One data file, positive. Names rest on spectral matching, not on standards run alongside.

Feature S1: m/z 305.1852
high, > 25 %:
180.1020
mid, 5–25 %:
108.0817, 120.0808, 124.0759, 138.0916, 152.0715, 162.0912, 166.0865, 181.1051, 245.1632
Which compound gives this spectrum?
Ion formula C17H25N2O3+; adduct and structure open. Eluted at 299 s.
Peaks: 245.1632: C15H21N2O+ (loss of C2H4O2) | 180.1020: C10H14NO2+ (loss of C7H11NO) | 166.0865: C9H12NO2+ (loss of C8H13NO) | 162.0912: C10H12NO+ (loss of C7H13NO2) | 152.0715: C8H10NO2+ (loss of C9H15NO) | 138.0916: C8H12NO+ (loss of C9H13NO2) | 124.0759: C7H10NO+ (loss of C10H15NO2) | 120.0808: C8H10N+ (loss of C9H15NO3) | 108.0817: C7H10N+ (loss of C10H15NO3)

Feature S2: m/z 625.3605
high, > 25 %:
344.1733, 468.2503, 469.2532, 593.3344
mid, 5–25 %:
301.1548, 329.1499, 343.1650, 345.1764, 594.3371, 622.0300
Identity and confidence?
Likely formula C34H48N4O7 ([M+H]+, ion C34H49N4O7+). Class: Tetrapyrroles and derivatives. Eluted at 307 s.
Peaks: 593.3344: C33H45N4O6+ (loss of CH4O) | 343.1650: C19H23N2O4+ | 329.1499: C18H21N2O4+ | 301.1548: C17H21N2O3+

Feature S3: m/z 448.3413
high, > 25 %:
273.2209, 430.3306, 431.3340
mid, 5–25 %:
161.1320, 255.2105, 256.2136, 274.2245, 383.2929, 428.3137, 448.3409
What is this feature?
Ion formula C27H46NO4+; adduct and structure open. Class: Steroids and steroid derivatives. Eluted at 307 s.
Peaks: 448.3409: precursor | 430.3306: C27H44NO3+ (loss of H2O) | 383.2929: C26H39O2+ (loss of CH7NO2) | 273.2209: C19H29O+ (loss of C8H17NO3) | 255.2105: C19H27+ (loss of C8H19NO4) | 161.1320: C12H17+

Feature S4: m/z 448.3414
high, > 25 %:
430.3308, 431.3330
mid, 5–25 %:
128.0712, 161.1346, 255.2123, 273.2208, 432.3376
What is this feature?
Ion formula C27H46NO4+; adduct and structure open. Class: Steroids and steroid derivatives. Eluted at 311 s.
Peaks: 430.3308: C27H44NO3+ (loss of H2O) | 273.2208: C19H29O+ (loss of C8H17NO3) | 255.2123: C19H27+ (loss of C8H19NO4) | 128.0712: C6H10NO2+

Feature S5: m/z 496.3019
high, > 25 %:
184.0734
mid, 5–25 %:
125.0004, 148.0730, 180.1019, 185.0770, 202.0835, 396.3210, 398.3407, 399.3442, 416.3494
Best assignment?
Likely formula C23H46NO8P ([M+H]+, ion C23H47NO8P+). Class: Glycerophospholipids. Eluted at 315 s.
Peaks: 396.3210: C20H47NO4P+ (loss of C3O4) | 202.0835: C5H17NO5P+ | 184.0734: C5H15NO4P+ | 180.1019: C10H14NO2+ | 125.0004: C2H6O4P+

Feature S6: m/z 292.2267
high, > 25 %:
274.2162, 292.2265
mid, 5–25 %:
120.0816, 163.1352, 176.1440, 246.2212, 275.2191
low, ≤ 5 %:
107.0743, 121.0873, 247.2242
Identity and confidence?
Likely formula C18H29NO2 ([M+H]+, ion C18H30NO2+). Eluted at 318 s.
Peaks: 292.2265: precursor | 274.2162: C18H28NO+ (loss of H2O) | 246.2212: C17H28N+ (loss of CH2O2) | 176.1440: C12H18N+ (loss of C6H12O2) | 163.1352: C11H17N+• | 120.0816: C8H10N+ (loss of C10H20O2)

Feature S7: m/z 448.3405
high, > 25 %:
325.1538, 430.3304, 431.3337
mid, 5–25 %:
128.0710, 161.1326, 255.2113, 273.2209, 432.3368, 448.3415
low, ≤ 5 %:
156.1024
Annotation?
Ion formula C27H46NO4+; adduct and structure open. Class: Steroids and steroid derivatives. Eluted at 322 s.
Peaks: 448.3415: precursor | 430.3304: C27H44NO3+ (loss of H2O) | 273.2209: C19H29O+ (loss of C8H17NO3) | 255.2113: C19H27+ (loss of C8H19NO4) | 161.1326: C12H17+ | 156.1024: C8H14NO2+ | 128.0710: C6H10NO2+

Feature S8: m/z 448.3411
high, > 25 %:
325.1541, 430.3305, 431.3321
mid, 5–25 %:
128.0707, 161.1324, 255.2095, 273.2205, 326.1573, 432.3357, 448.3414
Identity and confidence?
Ion formula C27H46NO4+; adduct and structure open. Class: Steroids and steroid derivatives. Eluted at 324 s.
Peaks: 448.3414: precursor | 430.3305: C27H44NO3+ (loss of H2O) | 273.2205: C19H29O+ (loss of C8H17NO3) | 255.2095: C19H27+ (loss of C8H19NO4) | 161.1324: C12H17+ | 128.0707: C6H10NO2+

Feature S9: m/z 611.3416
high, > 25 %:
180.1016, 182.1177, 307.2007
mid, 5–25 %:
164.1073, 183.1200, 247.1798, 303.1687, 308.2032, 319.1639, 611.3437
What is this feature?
Likely formula C33H46N4O7 ([M+H]+, ion C33H47N4O7+). Class: Tetrapyrroles and derivatives. Eluted at 337 s.
Peaks: 611.3437: precursor | 319.1639: C17H23N2O4+ | 307.2007: C17H27N2O3+ | 303.1687: C17H23N2O3+ | 247.1798: C15H23N2O+ | 182.1177: C10H16NO2+ | 180.1016: C10H14NO2+ | 164.1073: C10H14NO+

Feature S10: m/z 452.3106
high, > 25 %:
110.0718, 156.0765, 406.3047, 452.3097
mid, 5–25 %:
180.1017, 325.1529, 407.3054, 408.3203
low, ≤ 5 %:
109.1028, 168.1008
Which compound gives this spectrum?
Likely formula C24H41N3O5 ([M+H]+, ion C24H42N3O5+). Class: Carboxylic acids and derivatives. Eluted at 341 s.
Peaks: 452.3097: precursor | 408.3203: C23H42N3O3+ (loss of CO2) | 406.3047: C23H40N3O3+ (loss of CH2O2) | 180.1017: C10H14NO2+ | 168.1008: C9H14NO2+ | 156.0765: C6H10N3O2+ | 110.0718: C5H8N3+
Ranked candidates for C24H41N3O5 [M+H]+: O=C(O)CCCCCCCCCCCCCCCCC(=O)NC(Cc1cnc[nH]1)C(=O)O (in silico): 12% | O=C(CCCCCCCC1OC1CCCCCCCCO)NC(Cc1cnc[nH]1)C(=O)O (in silico): 4% | not listed: 84%

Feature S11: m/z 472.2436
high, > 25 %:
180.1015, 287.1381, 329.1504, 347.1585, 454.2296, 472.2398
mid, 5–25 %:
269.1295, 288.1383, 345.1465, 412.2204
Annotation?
Likely formula C25H33N3O6 ([M+H]+, ion C25H34N3O6+). Eluted at 345 s.
Peaks: 472.2398: precursor | 412.2204: C23H30N3O4+ (loss of C2H4O2) | 347.1585: C18H23N2O5+ (loss of C7H11NO) | 329.1504: C18H21N2O4+ (loss of C7H13NO2) | 287.1381: C16H19N2O3+ (loss of C9H15NO3) | 269.1295: C16H17N2O2+ | 180.1015: C10H14NO2+

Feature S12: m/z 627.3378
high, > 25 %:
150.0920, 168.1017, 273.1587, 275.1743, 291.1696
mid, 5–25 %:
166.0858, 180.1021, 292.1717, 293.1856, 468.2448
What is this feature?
Likely formula C33H46N4O8 ([M+H]+, ion C33H47N4O8+). Class: Tetrapyrroles and derivatives. Eluted at 347 s.
Peaks: 468.2448: C23H36N2O8+• | 293.1856: C16H25N2O3+ | 291.1696: C16H23N2O3+ | 275.1743: C16H23N2O2+ | 273.1587: C16H21N2O2+ | 180.1021: C10H14NO2+ | 168.1017: C9H14NO2+ | 166.0858: C9H12NO2+ | 150.0920: C9H12NO+

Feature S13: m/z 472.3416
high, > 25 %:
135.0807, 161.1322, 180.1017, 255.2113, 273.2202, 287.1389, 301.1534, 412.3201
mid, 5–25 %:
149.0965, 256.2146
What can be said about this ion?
Ion formula C29H46NO4+; adduct and structure open. Class: Steroids and steroid derivatives. Eluted at 348 s.
Peaks: 412.3201: C27H42NO2+ (loss of C2H4O2) | 273.2202: C19H29O+ (loss of C10H17NO3) | 255.2113: C19H27+ | 180.1017: C10H14NO2+ | 161.1322: C12H17+ | 149.0965: C10H13O+ | 135.0807: C9H11O+

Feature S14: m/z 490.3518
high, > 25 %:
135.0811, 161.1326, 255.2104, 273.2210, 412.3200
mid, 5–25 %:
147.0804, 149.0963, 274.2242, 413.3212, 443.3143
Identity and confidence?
Likely formula C29H47NO5 ([M+H]+, ion C29H48NO5+). Class: Steroids and steroid derivatives. Eluted at 348 s.
Peaks: 443.3143: C28H43O4+ (loss of CH5NO) | 412.3200: C27H42NO2+ (loss of C2H6O3) | 273.2210: C19H29O+ | 255.2104: C19H27+ | 161.1326: C12H17+ | 149.0963: C10H13O+ | 147.0804: C10H11O+ | 135.0811: C9H11O+
Ranked candidates for C29H47NO5 [M+H]+: CC(=O)OC1CC(CO)CNC12OC1CC3C4CCC5CC(O)CCC5(C)C4CCC3(C)C1C2C (in silico): 10% | not listed: 90%

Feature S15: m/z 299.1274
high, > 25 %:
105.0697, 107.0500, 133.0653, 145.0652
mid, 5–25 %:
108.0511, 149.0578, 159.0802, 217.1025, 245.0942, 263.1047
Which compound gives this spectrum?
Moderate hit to Enterolactone, O=C1OCC(Cc2cccc(O)c2)C1Cc1cccc(O)c1; C18H18O4 as [M+H]+. The formula is firmer than the structure. (Lignans, neolignans and related compounds > Furanoid lignans). Eluted at 348 s.
Peaks: 217.1025: C17H13+ (loss of CH6O4) | 159.0802: C11H11O+ (loss of C7H8O3) | 145.0652: C10H9O+ (loss of C8H10O3) | 133.0653: C9H9O+ (loss of C9H10O3) | 107.0500: C7H7O+ (loss of C11H12O3) | 105.0697: C8H9+ (loss of C10H10O4)

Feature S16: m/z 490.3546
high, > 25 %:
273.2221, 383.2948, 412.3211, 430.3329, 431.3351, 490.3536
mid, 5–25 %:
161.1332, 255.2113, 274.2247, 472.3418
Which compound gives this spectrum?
Likely formula C29H47NO5 ([M+H]+, ion C29H48NO5+). Class: Steroids and steroid derivatives. Eluted at 360 s.
Peaks: 490.3536: precursor | 472.3418: C29H46NO4+ (loss of H2O) | 430.3329: C27H44NO3+ (loss of C2H4O2) | 412.3211: C27H42NO2+ (loss of C2H6O3) | 383.2948: C26H39O2+ (loss of C3H9NO3) | 273.2221: C19H29O+ | 255.2113: C19H27+ | 161.1332: C12H17+
Ranked candidates for C29H47NO5 [M+H]+: CC(=O)OC1CC(CO)CNC12OC1CC3C4CCC5CC(O)CCC5(C)C4CCC3(C)C1C2C (in silico): 15% | CC(=O)OC1CCC2(C)C(CCC3C2CCC2(C)C3CC3OC4(NCC(CO)CC4O)C(C)C32)C1 (in silico): 3% | not listed: 82%

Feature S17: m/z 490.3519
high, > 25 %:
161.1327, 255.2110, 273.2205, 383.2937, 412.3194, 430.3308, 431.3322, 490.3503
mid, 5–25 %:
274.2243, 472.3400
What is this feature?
Likely formula C29H47NO5 ([M+H]+, ion C29H48NO5+). Class: Steroids and steroid derivatives. Eluted at 376 s.
Peaks: 490.3503: precursor | 472.3400: C29H46NO4+ (loss of H2O) | 430.3308: C27H44NO3+ (loss of C2H4O2) | 412.3194: C27H42NO2+ (loss of C2H6O3) | 383.2937: C26H39O2+ (loss of C3H9NO3) | 273.2205: C19H29O+ | 255.2110: C19H27+ | 161.1327: C12H17+
Ranked candidates for C29H47NO5 [M+H]+: CC(=O)OC1CC(CO)CNC12OC1CC3C4CCC5CC(O)CCC5(C)C4CCC3(C)C1C2C (in silico): 15% | CC(=O)OC1CCC2(C)C(CCC3C2CCC2(C)C3CC3OC4(NCC(CO)CC4O)C(C)C32)C1 (in silico): 3% | not listed: 82%

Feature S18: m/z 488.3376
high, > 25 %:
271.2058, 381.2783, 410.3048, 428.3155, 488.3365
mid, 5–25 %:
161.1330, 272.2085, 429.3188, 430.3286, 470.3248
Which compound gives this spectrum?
Likely formula C29H45NO5 ([M+H]+, ion C29H46NO5+). Class: Steroids and steroid derivatives. Eluted at 379 s.
Peaks: 488.3365: precursor | 470.3248: C29H44NO4+ (loss of H2O) | 430.3286: C27H44NO3+ (loss of C2H2O2) | 428.3155: C27H42NO3+ (loss of C2H4O2) | 410.3048: C27H40NO2+ (loss of C2H6O3) | 381.2783: C26H37O2+ (loss of C3H9NO3) | 271.2058: C19H27O+ | 161.1330: C12H17+

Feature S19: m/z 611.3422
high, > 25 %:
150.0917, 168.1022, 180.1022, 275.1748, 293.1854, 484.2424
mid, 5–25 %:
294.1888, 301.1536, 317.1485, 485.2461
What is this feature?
Likely formula C33H46N4O7 ([M+H]+, ion C33H47N4O7+). Class: Tetrapyrroles and derivatives. Eluted at 379 s.
Peaks: 484.2424: C26H34N3O6+ (loss of C7H13NO) | 317.1485: C17H21N2O4+ | 301.1536: C17H21N2O3+ | 293.1854: C16H25N2O3+ | 275.1748: C16H23N2O2+ | 180.1022: C10H14NO2+ | 168.1022: C9H14NO2+ | 150.0917: C9H12NO+

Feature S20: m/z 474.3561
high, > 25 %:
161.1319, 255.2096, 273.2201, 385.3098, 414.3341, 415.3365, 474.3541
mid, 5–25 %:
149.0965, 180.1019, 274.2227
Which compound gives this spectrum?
Ion formula C29H48NO4+; adduct and structure open. Class: Steroids and steroid derivatives. Eluted at 391 s.
Peaks: 474.3541: precursor | 414.3341: C27H44NO2+ (loss of C2H4O2) | 385.3098: C26H41O2+ (loss of C3H7NO2) | 273.2201: C19H29O+ | 255.2096: C19H27+ | 180.1019: C10H14NO2+ | 161.1319: C12H17+ | 149.0965: C10H13O+

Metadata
Source: Homo sapiens
Mass spectrometer: maXis
Run details: material: gastrointestinal mucosal biopsy or stool; method: aqueous extract, maXis
Study: Human dataset
Accession: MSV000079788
